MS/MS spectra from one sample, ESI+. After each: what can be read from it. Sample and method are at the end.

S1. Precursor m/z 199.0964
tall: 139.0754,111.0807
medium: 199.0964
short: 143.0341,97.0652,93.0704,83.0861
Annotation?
Composition C10H15O4+; not identified further. Estimated probability 1.00. Eluted at 5.4 min.
Annotated peaks: 83.0861 C6H11+ | 111.0807 C7H11O+ (loss of C3H4O3) | 139.0754 C8H11O2+ (loss of C2H4O2) | 199.0964 C10H15O4+ (precursor)

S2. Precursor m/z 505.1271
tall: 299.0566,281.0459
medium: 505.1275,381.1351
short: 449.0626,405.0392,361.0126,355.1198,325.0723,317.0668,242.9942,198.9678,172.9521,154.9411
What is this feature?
Unassigned. Eluted at 5.4 min.

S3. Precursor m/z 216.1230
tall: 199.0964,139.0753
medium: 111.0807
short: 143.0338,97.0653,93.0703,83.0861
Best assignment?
Ion C10H18NO4+, likely [M+NH4]+ of C10H14O4; structure open. Estimated probability 0.95. Eluted at 5.0 min.
Annotated peaks: 111.0807 C7H11O+ | 139.0753 C8H11O2+ (loss of C2H7NO2) | 199.0964 C10H15O4+ (loss of NH3)

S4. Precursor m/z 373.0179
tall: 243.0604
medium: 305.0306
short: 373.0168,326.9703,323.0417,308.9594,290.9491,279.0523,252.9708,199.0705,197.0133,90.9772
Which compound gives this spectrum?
Unknown. Eluted at 5.1 min.

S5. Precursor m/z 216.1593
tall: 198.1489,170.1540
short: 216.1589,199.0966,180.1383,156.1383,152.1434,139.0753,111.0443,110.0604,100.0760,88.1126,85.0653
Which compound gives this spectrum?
Ion C11H22NO3+, likely [M+H]+ of C11H21NO3; structure open. Estimated probability 1.00. Eluted at 5.6 min.
Annotated peaks: 85.0653 C5H9O+ | 88.1126 C5H14N+ | 170.1540 C10H20NO+ (loss of CH2O2) | 198.1489 C11H20NO2+ (loss of H2O) | 216.1589 C11H22NO3+ (precursor)
Possible structures for C11H21NO3 [M+H]+ (probability): 6-oxo-6-(pentylamino)hexanoic acid, CCCCCNC(=O)CCCCC(=O)O, p=0.39 | 6-(3-methylbutylamino)-6-oxohexanoic acid, CC(C)CCNC(=O)CCCCC(=O)O, p=0.19 | 6-(2-methylbutylamino)-6-oxohexanoic acid, CCC(C)CNC(=O)CCCCC(=O)O, p=0.09 | something else, p=0.33

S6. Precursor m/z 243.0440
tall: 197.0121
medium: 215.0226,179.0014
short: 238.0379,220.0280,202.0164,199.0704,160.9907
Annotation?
Unknown. Eluted at 5.0 min.

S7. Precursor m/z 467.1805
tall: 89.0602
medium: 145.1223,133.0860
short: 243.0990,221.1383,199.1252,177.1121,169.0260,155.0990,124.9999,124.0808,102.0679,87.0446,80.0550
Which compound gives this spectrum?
Composition C16H37O11P2+; not identified further. Likely class: Organic phosphoric acids and derivatives. Estimated probability 0.96. Eluted at 5.4 min.
Annotated peaks: 87.0446 C4H7O2+ | 89.0602 C4H9O2+ | 124.9999 C2H6O4P+ | 133.0860 C6H13O3+ | 145.1223 C8H17O2+ | 177.1121 C8H17O4+ | 221.1383 C10H21O5+ | 243.0990 C8H20O6P+

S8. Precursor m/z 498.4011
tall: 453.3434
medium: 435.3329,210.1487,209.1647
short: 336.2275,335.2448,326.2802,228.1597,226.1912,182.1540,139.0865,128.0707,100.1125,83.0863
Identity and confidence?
No annotation. Eluted at 4.9 min.

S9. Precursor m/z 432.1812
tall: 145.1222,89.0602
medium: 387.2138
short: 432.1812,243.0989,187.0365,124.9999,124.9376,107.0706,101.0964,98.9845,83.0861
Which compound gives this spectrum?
No confident match or formula. Eluted at 6.6 min.

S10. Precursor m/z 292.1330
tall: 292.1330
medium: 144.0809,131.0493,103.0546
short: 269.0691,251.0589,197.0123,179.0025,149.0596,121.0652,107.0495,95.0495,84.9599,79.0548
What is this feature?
Composition C19H18NO2+; not identified further. Likely class: Phenylpropanoic acids. Estimated probability 0.95. Eluted at 5.1 min.
Annotated peaks: 79.0548 C6H7+ | 103.0546 C8H7+ | 107.0495 C7H7O+ | 131.0493 C9H7O+ | 144.0809 C10H10N+ | 149.0596 C9H9O2+ | 292.1330 C19H18NO2+ (precursor)
Possible structures (probability): 2-(naphthalen-2-ylamino)-3-phenylpropanoic acid, O=C(O)C(Cc1ccccc1)Nc1ccc2ccccc2c1 as [M+H]+, p=0.09 | Cc1cc2ccccc2c[n+]1C(Cc1ccccc1)C(=O)O as [M]+ (in silico), p=0.08 | Cc1c2ccccc2cc[n+]1C(Cc1ccccc1)C(=O)O as [M]+ (in silico), p=0.07 | something else, p=0.76

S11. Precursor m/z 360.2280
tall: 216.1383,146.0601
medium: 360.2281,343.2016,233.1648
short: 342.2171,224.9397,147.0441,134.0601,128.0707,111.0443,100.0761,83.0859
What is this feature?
Ion C20H30N3O3+, likely [M+H]+ of C20H29N3O3; structure open. Estimated probability 0.81. Eluted at 5.6 min.
Annotated peaks: 146.0601 C9H8NO+ | 216.1383 C14H18NO+ | 233.1648 C14H21N2O+ | 343.2016 C20H27N2O3+ (loss of NH3) | 360.2281 C20H30N3O3+ (precursor)

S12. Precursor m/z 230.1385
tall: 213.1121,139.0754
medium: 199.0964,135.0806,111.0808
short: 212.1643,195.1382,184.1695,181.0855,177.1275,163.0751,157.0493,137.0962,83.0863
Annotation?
Ion C11H20NO4+, likely [M+NH4]+ of C11H16O4; structure open. Estimated probability 0.98. Eluted at 6.6 min.
Annotated peaks: 83.0863 C6H11+ | 111.0808 C7H11O+ | 135.0806 C9H11O+ (loss of C2H9NO3) | 137.0962 C9H13O+ (loss of C2H7NO3) | 139.0754 C8H11O2+ (loss of C3H9NO2) | 157.0493 C7H9O4+ (loss of C4H11N) | 163.0751 C10H11O2+ (loss of CH9NO2) | 181.0855 C10H13O3+ (loss of CH7NO) | 199.0964 C10H15O4+ (loss of CH5N) | 213.1121 C11H17O4+ (loss of NH3)

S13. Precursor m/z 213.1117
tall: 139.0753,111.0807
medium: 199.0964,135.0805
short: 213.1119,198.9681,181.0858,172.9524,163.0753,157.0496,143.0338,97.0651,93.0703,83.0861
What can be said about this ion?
Composition C11H17O4+; not identified further. Estimated probability 0.99. Eluted at 6.5 min.
Annotated peaks: 83.0861 C6H11+ | 111.0807 C7H11O+ | 135.0805 C9H11O+ (loss of C2H6O3) | 139.0753 C8H11O2+ (loss of C3H6O2) | 157.0496 C7H9O4+ (loss of C4H8) | 163.0753 C10H11O2+ (loss of CH6O2) | 199.0964 C10H15O4+ (loss of CH2) | 213.1119 C11H17O4+ (precursor)

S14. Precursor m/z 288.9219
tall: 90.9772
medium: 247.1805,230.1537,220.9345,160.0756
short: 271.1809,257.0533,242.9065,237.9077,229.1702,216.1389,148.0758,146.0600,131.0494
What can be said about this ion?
No annotation. Eluted at 6.5 min.

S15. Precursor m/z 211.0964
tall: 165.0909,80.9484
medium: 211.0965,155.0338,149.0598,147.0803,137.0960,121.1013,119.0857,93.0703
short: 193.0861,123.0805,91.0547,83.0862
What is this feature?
Ion C11H15O4+, likely [M+H]+ of C11H14O4; structure open. Estimated probability 0.90. Eluted at 5.7 min.
Annotated peaks: 83.0862 C6H11+ | 91.0547 C7H7+ | 93.0703 C7H9+ | 119.0857 C9H11+ (loss of C2H4O4) | 121.1013 C9H13+ (loss of C2H2O4) | 123.0805 C8H11O+ (loss of C3H4O3) | 137.0960 C9H13O+ (loss of C2H2O3) | 147.0803 C10H11O+ (loss of CH2O2 + H2O) | 149.0598 C9H9O2+ (loss of C2H6O2) | 155.0338 C7H7O4+ (loss of C4H8) | 165.0909 C10H13O2+ (loss of CH2O2) | 193.0861 C11H13O3+ (loss of H2O) | 211.0965 C11H15O4+ (precursor)

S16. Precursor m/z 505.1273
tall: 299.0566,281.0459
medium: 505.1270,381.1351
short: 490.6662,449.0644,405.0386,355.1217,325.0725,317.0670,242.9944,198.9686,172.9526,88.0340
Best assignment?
Not annotated. Eluted at 5.8 min.

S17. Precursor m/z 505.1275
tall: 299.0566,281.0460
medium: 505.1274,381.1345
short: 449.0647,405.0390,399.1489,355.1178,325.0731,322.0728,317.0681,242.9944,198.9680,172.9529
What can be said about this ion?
Unassigned. Eluted at 5.7 min.

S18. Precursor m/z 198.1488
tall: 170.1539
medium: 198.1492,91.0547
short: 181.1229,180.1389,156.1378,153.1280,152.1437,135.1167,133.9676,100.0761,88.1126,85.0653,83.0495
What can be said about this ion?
Composition C11H20NO2+; not identified further. Estimated probability 1.00. Eluted at 5.6 min.
Annotated peaks: 83.0495 C5H7O+ | 85.0653 C5H9O+ | 88.1126 C5H14N+ | 91.0547 C7H7+ | 135.1167 C10H15+ (loss of CH5NO2) | 152.1437 C10H18N+ (loss of CH2O2) | 153.1280 C10H17O+ (loss of CH3NO) | 170.1539 C10H20NO+ (loss of CO) | 198.1492 C11H20NO2+ (precursor)

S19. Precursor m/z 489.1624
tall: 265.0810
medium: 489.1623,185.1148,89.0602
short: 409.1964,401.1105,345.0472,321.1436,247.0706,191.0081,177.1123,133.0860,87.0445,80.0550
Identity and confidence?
Ion C16H36NaO11P2+, likely [M+Na]+ of C16H36O11P2; structure open. Estimated probability 0.93. Eluted at 5.5 min.
Annotated peaks: 89.0602 C4H9O2+ | 133.0860 C6H13O3+ | 185.1148 C8H18NaO3+ | 265.0810 C8H19NaO6P+ | 489.1623 C16H36NaO11P2+ (precursor)
Possible structures for C16H36O11P2 [M+Na]+ (probability): CCCCOCCOCCOP(=O)(O)OP(=O)(O)OCCOCCOCCCC (in silico), p=0.21 | something else, p=0.79

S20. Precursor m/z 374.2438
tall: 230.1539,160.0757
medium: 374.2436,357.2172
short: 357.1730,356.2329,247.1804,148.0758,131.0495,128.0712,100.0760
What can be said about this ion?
Composition C21H32N3O3+; not identified further. Estimated probability 0.90. Eluted at 6.2 min.
Annotated peaks: 160.0757 C10H10NO+ | 230.1539 C15H20NO+ | 247.1804 C15H23N2O+ | 374.2436 C21H32N3O3+ (precursor)

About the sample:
Source given for the study: environmental samples
Instrument: Q Exactive
Preparation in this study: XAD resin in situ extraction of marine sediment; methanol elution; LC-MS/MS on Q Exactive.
Material: marine sediment
Extract: XAD resin in situ extraction
Dataset: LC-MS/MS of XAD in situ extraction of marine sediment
